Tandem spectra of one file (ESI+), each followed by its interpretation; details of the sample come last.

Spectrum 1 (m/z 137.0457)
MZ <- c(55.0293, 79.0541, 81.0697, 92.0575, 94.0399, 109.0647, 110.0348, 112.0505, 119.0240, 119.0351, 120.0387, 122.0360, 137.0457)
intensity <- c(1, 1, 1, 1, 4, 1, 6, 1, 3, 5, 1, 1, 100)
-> Ion C5H5N4O+, likely [M+H]+ of C5H4N4O; structure open. Eluted at 1.1 min.
Assigned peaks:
- 55.0293 C2H3N2+
- 94.0399 C4H4N3+
- 110.0348 C4H4N3O+
- 119.0351 C5H3N4+
- 137.0457 precursor
Candidates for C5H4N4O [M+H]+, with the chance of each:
- Hypoxanthine, Oc1ncnc2nc[nH]c12 (34%)
- Allopurinol, Oc1ncnc2n[nH]cc12 (8%)
- 3-hydroxyimidazo[4,5-d]pyridazine, On1cnc2cnncc21 (6%)
- none of these (52%)

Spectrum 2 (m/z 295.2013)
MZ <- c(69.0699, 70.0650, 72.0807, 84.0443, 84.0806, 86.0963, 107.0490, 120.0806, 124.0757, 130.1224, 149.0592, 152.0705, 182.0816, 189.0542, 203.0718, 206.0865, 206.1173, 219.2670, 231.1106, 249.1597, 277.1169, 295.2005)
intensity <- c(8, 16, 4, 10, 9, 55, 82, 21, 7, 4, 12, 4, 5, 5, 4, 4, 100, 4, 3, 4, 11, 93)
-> Ion formula C16H27N2O3+; adduct and structure open. Eluted at 3.0 min.
Assigned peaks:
- 69.0699 C5H9+
- 70.0650 C4H8N+
- 72.0807 C4H10N+
- 84.0443 C4H6NO+
- 84.0806 C5H10N+
- 86.0963 C5H12N+
- 107.0490 C7H7O+
- 120.0806 C8H10N+
- 124.0757 C7H10NO+
- 130.1224 C7H16NO+
- 149.0592 C9H9O2+
- 182.0816 C9H12NO3+
- 206.1173 C12H16NO2+
- 249.1597 C14H21N2O2+
- 295.2005 precursor

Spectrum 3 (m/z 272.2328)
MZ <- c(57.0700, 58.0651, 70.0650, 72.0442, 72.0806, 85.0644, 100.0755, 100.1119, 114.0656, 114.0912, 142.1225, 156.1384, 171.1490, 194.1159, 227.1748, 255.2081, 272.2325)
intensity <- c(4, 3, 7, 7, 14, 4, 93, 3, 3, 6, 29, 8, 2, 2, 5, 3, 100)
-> Ion C14H30N3O2+, likely [M+H]+ of C14H29N3O2; structure open. Eluted at 3.4 min.
Assigned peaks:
- 57.0700 C4H9+
- 70.0650 C4H8N+
- 72.0442 C3H6NO+
- 72.0806 C4H10N+
- 85.0644 C5H9O+
- 100.0755 C5H10NO+
- 114.0912 C6H12NO+
- 142.1225 C8H16NO+
- 156.1384 C9H18NO+
- 227.1748 C12H23N2O2+
- 272.2325 precursor
Candidates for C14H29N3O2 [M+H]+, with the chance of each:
- CCCCC(=O)NCCCCNCCCNC(C)=O (in silico) (16%)
- CCCCC(=O)NCCCNCCCCNC(C)=O (in silico) (5%)
- none of these (79%)

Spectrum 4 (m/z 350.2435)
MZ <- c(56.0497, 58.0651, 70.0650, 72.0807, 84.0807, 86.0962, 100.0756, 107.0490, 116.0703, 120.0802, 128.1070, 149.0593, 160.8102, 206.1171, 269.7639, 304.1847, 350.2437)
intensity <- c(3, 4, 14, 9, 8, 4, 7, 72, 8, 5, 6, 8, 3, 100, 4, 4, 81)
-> Ion C19H32N3O3+, likely [M+H]+ of C19H31N3O3; structure open. Eluted at 3.5 min.
Assigned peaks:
- 70.0650 C4H8N+
- 72.0807 C4H10N+
- 84.0807 C5H10N+
- 100.0756 C5H10NO+
- 107.0490 C7H7O+
- 116.0703 C5H10NO2+
- 120.0802 C8H10N+
- 128.1070 C7H14NO+
- 149.0593 C9H9O2+
- 206.1171 C12H16NO2+
- 350.2437 precursor
Candidates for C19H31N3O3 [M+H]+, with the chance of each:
- CCC(=O)NCCCCNCCCNC(=O)CCc1ccc(O)cc1 (in silico) (17%)
- none of these (83%)

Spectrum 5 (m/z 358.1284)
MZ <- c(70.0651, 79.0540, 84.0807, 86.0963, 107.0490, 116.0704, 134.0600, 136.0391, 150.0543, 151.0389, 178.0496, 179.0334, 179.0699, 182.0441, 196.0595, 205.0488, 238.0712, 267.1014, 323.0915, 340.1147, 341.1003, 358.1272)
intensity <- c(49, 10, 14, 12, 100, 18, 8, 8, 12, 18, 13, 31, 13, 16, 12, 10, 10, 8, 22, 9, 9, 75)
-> The ion is best explained as C19H20NO6+. Eluted at 3.5 min.
Assigned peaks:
- 70.0651 C4H8N+
- 79.0540 C6H7+
- 84.0807 C5H10N+
- 86.0963 C5H12N+
- 107.0490 C7H7O+
- 116.0704 C5H10NO2+
- 134.0600 C8H8NO+
- 136.0391 C7H6NO2+
- 150.0543 C8H8NO2+
- 151.0389 C8H7O3+
- 178.0496 C9H8NO3+
- 179.0334 C9H7O4+
- 179.0699 C10H11O3+
- 182.0441 C8H8NO4+
- 196.0595 C9H10NO4+
- 205.0488 C11H9O4+
- 238.0712 C11H12NO5+
- 267.1014 C17H15O3+
- 323.0915 C19H15O5+
- 341.1003 C19H17O6+
- 358.1272 precursor

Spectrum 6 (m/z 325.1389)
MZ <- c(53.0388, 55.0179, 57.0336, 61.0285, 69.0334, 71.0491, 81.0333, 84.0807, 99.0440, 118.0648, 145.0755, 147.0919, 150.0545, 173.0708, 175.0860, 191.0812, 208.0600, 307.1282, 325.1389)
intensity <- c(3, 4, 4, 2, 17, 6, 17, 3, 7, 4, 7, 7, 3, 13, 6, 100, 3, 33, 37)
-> Ion formula C15H21N2O6+; adduct and structure open. Eluted at 3.8 min.
Assigned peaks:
- 57.0336 C3H5O+
- 69.0334 C4H5O+
- 71.0491 C4H7O+
- 81.0333 C5H5O+
- 99.0440 C5H7O2+
- 118.0648 C8H8N+
- 145.0755 C9H9N2+
- 147.0919 C9H11N2+
- 173.0708 C10H9N2O+
- 175.0860 C10H11N2O+
- 191.0812 C10H11N2O2+
- 307.1282 C15H19N2O5+
- 325.1389 precursor

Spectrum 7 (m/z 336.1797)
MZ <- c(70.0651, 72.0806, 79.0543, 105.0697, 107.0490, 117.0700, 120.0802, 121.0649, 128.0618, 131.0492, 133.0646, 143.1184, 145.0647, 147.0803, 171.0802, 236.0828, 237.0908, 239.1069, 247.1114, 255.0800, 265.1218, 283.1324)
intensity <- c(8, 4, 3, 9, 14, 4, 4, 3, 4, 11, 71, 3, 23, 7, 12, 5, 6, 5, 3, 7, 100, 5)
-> Ion C18H26NO5+, likely [M+NH4]+ of C18H22O5; structure open. Eluted at 4.0 min.
Assigned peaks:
- 105.0697 C8H9+
- 107.0490 C7H7O+
- 131.0492 C9H7O+
- 133.0646 C9H9O+
- 145.0647 C10H9O+
- 147.0803 C10H11O+
- 171.0802 C12H11O+
- 237.0908 C16H13O2+
- 239.1069 C16H15O2+
- 265.1218 C18H17O2+
- 283.1324 C18H19O3+

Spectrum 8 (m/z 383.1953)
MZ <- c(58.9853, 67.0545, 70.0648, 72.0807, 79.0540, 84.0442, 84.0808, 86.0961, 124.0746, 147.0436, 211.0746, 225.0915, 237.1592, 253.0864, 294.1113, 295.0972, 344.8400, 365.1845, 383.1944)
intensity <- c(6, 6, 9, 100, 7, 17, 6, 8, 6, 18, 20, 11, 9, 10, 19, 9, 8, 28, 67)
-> Ion formula C22H27N2O4+; adduct and structure open. Eluted at 4.3 min.
Assigned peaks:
- 67.0545 C5H7+
- 70.0648 C4H8N+
- 72.0807 C4H10N+
- 79.0540 C6H7+
- 84.0442 C4H6NO+
- 84.0808 C5H10N+
- 86.0961 C5H12N+
- 124.0746 C7H10NO+
- 147.0436 C9H7O2+
- 211.0746 C14H11O2+
- 225.0915 C15H13O2+
- 237.1592 C13H21N2O2+
- 253.0864 C16H13O3+
- 294.1113 C18H16NO3+
- 295.0972 C18H15O4+
- 365.1845 C22H25N2O3+
- 383.1944 precursor
Candidates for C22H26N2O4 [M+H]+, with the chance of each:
- O=C1CCC2(C=CC(=O)NCCCCNC(=O)C=Cc3ccc(O)c2c3)CC1 (in silico) (10%)
- O=C1CCc2ccc(cc2)Oc2cc(ccc2O)CCC(=O)NCCCCN1 (in silico) (5%)
- none of these (85%)

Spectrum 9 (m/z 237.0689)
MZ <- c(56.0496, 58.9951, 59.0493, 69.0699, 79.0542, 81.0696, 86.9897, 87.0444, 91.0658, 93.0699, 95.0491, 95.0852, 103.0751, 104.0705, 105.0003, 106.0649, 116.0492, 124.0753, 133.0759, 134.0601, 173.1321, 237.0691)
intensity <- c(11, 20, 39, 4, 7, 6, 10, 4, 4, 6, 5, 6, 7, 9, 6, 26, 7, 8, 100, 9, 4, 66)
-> Ion formula C11H13N2O2S+; adduct and structure open. Eluted at 4.3 min.
Assigned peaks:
- 56.0496 C3H6N+
- 58.9951 C2H3S+
- 59.0493 C3H7O+
- 79.0542 C6H7+
- 81.0696 C6H9+
- 86.9897 C3H3OS+
- 87.0444 C4H7O2+
- 93.0699 C7H9+
- 95.0491 C6H7O+
- 95.0852 C7H11+
- 105.0003 C3H5O2S+
- 106.0649 C7H8N+
- 116.0492 C8H6N+
- 124.0753 C7H10NO+
- 133.0759 C8H9N2+
- 134.0601 C8H8NO+
- 237.0691 precursor

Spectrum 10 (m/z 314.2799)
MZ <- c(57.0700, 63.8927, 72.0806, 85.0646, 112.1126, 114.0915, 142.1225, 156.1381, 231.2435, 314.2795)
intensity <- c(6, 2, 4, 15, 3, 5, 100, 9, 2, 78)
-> Ion C17H36N3O2+, likely [M+H]+ of C17H35N3O2; structure open. Eluted at 4.3 min.
Assigned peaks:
- 57.0700 C4H9+
- 85.0646 C5H9O+
- 114.0915 C6H12NO+
- 142.1225 C8H16NO+
- 156.1381 C9H18NO+
- 314.2795 precursor

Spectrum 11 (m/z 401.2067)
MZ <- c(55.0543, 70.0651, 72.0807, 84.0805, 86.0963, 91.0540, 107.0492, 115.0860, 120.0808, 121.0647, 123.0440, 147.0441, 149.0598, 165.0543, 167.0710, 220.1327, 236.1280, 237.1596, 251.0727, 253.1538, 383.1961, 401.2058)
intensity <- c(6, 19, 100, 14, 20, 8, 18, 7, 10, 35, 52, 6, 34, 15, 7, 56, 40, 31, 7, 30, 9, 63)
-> Ion C22H29N2O5+, likely [M+H]+ of C22H28N2O5; structure open. Class: Phenols. Eluted at 4.3 min.
Assigned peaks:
- 55.0543 C4H7+
- 70.0651 C4H8N+
- 72.0807 C4H10N+
- 84.0805 C5H10N+
- 86.0963 C5H12N+
- 91.0540 C7H7+
- 107.0492 C7H7O+
- 115.0860 C5H11N2O+
- 120.0808 C8H10N+
- 121.0647 C8H9O+
- 123.0440 C7H7O2+
- 147.0441 C9H7O2+
- 149.0598 C9H9O2+
- 165.0543 C9H9O3+
- 220.1327 C13H18NO2+
- 236.1280 C13H18NO3+
- 237.1596 C13H21N2O2+
- 253.1538 C13H21N2O3+
- 383.1961 C22H27N2O4+
- 401.2058 precursor
Candidates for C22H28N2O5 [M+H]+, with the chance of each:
- O=C(CCc1ccc(O)cc1)NCCCCNC(=O)CCc1ccc(O)c(O)c1 (in silico) (21%)
- none of these (79%)

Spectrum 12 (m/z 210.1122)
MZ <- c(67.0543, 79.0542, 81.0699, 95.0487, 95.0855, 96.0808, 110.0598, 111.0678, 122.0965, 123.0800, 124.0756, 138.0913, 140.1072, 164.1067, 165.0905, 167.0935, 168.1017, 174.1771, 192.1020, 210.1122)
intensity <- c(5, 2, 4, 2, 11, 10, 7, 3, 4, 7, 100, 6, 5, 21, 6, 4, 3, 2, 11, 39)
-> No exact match. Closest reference: pantothenic acid, CC(C)(CO)C(O)C(=O)NCCC(=O)O ([M+H-2H2O]+ 184.0968), shifted by +26.0157 (+C2H2). (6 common, 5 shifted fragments) That gives C11H16NO3+. The formula is firmer than the structure. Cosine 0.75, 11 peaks. Eluted at 4.5 min.
Assigned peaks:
- 67.0543 C5H7+
- 79.0542 C6H7+
- 81.0699 C6H9+
- 95.0487 C6H7O+
- 95.0855 C7H11+
- 96.0808 C6H10N+
- 122.0965 C8H12N+
- 124.0756 C7H10NO+
- 138.0913 C8H12NO+
- 140.1072 C8H14NO+
- 168.1017 C9H14NO2+
- 192.1020 C11H14NO2+
- 210.1122 precursor

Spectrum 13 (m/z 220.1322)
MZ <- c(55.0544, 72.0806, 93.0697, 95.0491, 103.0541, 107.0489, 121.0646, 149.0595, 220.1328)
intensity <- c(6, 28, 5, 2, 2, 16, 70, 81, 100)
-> Ion formula C13H18NO2+; adduct and structure open. Eluted at 4.6 min.
Assigned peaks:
- 55.0544 C4H7+
- 72.0806 C4H10N+
- 93.0697 C7H9+
- 107.0489 C7H7O+
- 121.0646 C8H9O+
- 149.0595 C9H9O2+
- 220.1328 precursor

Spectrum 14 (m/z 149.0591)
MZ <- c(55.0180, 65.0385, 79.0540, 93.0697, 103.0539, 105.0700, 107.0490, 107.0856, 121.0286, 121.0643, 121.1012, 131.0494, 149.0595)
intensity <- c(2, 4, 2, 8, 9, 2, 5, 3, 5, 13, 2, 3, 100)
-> Ion formula C9H9O2+; adduct and structure open. Possibly formed in the source. Co-elutes with scan 13, which gives this ion as a fragment: possibly formed in the source. Eluted at 4.7 min.
Assigned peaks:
- 55.0180 C3H3O+
- 65.0385 C5H5+
- 79.0540 C6H7+
- 93.0697 C7H9+
- 103.0539 C8H7+
- 105.0700 C8H9+
- 107.0490 C7H7O+
- 121.0286 C7H5O2+
- 121.0643 C8H9O+
- 131.0494 C9H7O+
- 149.0595 precursor

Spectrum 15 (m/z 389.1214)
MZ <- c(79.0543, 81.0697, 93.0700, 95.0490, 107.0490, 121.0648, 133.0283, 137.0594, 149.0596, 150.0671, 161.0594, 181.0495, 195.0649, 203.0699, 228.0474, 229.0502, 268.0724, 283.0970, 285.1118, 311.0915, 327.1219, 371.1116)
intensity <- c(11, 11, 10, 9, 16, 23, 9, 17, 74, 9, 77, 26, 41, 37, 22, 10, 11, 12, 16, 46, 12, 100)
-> Ion C20H21O8+, likely [M+H]+ of C20H20O8; structure open. Eluted at 4.8 min.
Assigned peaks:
- 79.0543 C6H7+
- 81.0697 C6H9+
- 93.0700 C7H9+
- 95.0490 C6H7O+
- 107.0490 C7H7O+
- 121.0648 C8H9O+
- 133.0283 C8H5O2+
- 137.0594 C8H9O2+
- 149.0596 C9H9O2+
- 161.0594 C10H9O2+
- 181.0495 C9H9O4+
- 195.0649 C10H11O4+
- 203.0699 C12H11O3+
- 268.0724 C16H12O4+•
- 283.0970 C17H15O4+
- 285.1118 C17H17O4+
- 311.0915 C18H15O5+
- 327.1219 C19H19O5+
- 371.1116 C20H19O7+

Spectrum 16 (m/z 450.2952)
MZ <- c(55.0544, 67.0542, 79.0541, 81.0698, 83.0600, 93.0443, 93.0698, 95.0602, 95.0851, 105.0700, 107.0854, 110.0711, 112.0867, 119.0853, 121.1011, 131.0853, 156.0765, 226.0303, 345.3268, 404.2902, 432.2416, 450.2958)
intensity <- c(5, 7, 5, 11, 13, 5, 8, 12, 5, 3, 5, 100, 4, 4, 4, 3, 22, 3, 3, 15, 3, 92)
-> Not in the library, but it fragments like FA 18:3 amide of histidine offset by +34.0055 = +H2O2. (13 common, 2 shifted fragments) Ion C24H40N3O5+, neutral C24H39N3O5. Treat the relationship as a lead only. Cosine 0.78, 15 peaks. Eluted at 4.9 min.
Assigned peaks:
- 55.0544 C4H7+
- 67.0542 C5H7+
- 79.0541 C6H7+
- 81.0698 C6H9+
- 83.0600 C4H7N2+
- 93.0443 C5H5N2+
- 93.0698 C7H9+
- 95.0602 C5H7N2+
- 95.0851 C7H11+
- 105.0700 C8H9+
- 107.0854 C8H11+
- 110.0711 C5H8N3+
- 112.0867 C5H10N3+
- 119.0853 C9H11+
- 121.1011 C9H13+
- 156.0765 C6H10N3O2+
- 404.2902 C23H38N3O3+
- 450.2958 precursor

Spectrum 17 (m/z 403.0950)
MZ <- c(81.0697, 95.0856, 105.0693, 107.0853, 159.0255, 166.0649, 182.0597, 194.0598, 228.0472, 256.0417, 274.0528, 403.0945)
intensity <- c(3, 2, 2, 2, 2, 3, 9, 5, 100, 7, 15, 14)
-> Tentative composition C19H19N2O6S+. Eluted at 5.1 min.
Assigned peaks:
- 182.0597 C12H8NO+
- 194.0598 C13H8NO+
- 228.0472 C13H10NOS+
- 256.0417 C14H10NO2S+
- 274.0528 C14H12NO3S+
- 403.0945 precursor

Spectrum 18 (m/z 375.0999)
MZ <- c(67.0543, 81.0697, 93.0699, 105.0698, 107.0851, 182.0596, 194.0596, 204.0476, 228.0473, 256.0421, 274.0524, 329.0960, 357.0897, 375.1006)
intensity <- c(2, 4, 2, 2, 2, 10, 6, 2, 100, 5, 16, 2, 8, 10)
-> Ion C18H19N2O5S+, likely [M+H]+ of C18H18N2O5S; structure open. Class: Carboxylic acids and derivatives. Eluted at 5.2 min.
Assigned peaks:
- 182.0596 C12H8NO+
- 194.0596 C13H8NO+
- 228.0473 C13H10NOS+
- 256.0421 C14H10NO2S+
- 274.0524 C14H12NO3S+
- 357.0897 C18H17N2O4S+
- 375.1006 precursor

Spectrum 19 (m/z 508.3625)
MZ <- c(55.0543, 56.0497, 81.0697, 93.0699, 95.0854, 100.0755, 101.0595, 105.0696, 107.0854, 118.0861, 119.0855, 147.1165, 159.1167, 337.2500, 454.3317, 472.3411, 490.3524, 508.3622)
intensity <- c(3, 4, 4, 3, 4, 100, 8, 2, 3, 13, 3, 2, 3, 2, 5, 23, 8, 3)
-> Ion C29H50NO6+, likely [M+H]+ of C29H49NO6; structure open. Class: Steroids and steroid derivatives. Eluted at 5.4 min.
Assigned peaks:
- 56.0497 C3H6N+
- 100.0755 C5H10NO+
- 101.0595 C5H9O2+
- 118.0861 C5H12NO2+
- 454.3317 C29H44NO3+
- 472.3411 C29H46NO4+
- 490.3524 C29H48NO5+
- 508.3622 precursor

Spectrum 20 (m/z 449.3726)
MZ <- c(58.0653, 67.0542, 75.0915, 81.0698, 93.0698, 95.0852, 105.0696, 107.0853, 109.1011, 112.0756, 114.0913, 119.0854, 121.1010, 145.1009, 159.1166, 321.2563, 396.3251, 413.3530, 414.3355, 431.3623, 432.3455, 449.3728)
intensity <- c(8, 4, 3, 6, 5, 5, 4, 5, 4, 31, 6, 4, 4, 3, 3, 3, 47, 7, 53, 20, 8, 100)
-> Ion C27H49N2O3+, likely [M+H]+ of C27H48N2O3; structure open. Class: Steroids and steroid derivatives. Eluted at 5.5 min.
Assigned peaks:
- 58.0653 C3H8N+
- 67.0542 C5H7+
- 75.0915 C3H11N2+
- 81.0698 C6H9+
- 93.0698 C7H9+
- 95.0852 C7H11+
- 105.0696 C8H9+
- 107.0853 C8H11+
- 109.1011 C8H13+
- 112.0756 C6H10NO+
- 114.0913 C6H12NO+
- 119.0854 C9H11+
- 121.1010 C9H13+
- 145.1009 C11H13+
- 159.1166 C12H15+
- 321.2563 C24H33+
- 396.3251 C27H42NO+
- 413.3530 C27H45N2O+
- 414.3355 C27H44NO2+
- 431.3623 C27H47N2O2+
- 432.3455 C27H46NO3+
- 449.3728 precursor
Candidates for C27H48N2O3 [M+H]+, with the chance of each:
- CC(CCC(=O)NCCCN)C1CCC2C3CCC4CC(O)CCC4(C)C3CC(O)C12C (in silico) (8%)
- CC(CCC(=O)NCCCN)C1CCC2C3C(O)CC4CCCCC4(C)C3CC(O)C12C (in silico) (6%)
- none of these (86%)

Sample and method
Organism or sample type: Mus musculus
Mass spectrometer: Q Exactive
Extract: 70% methanol
Genotype: wild type
Material: feces
Title: BAAT knockout mouse metabolome
Accession: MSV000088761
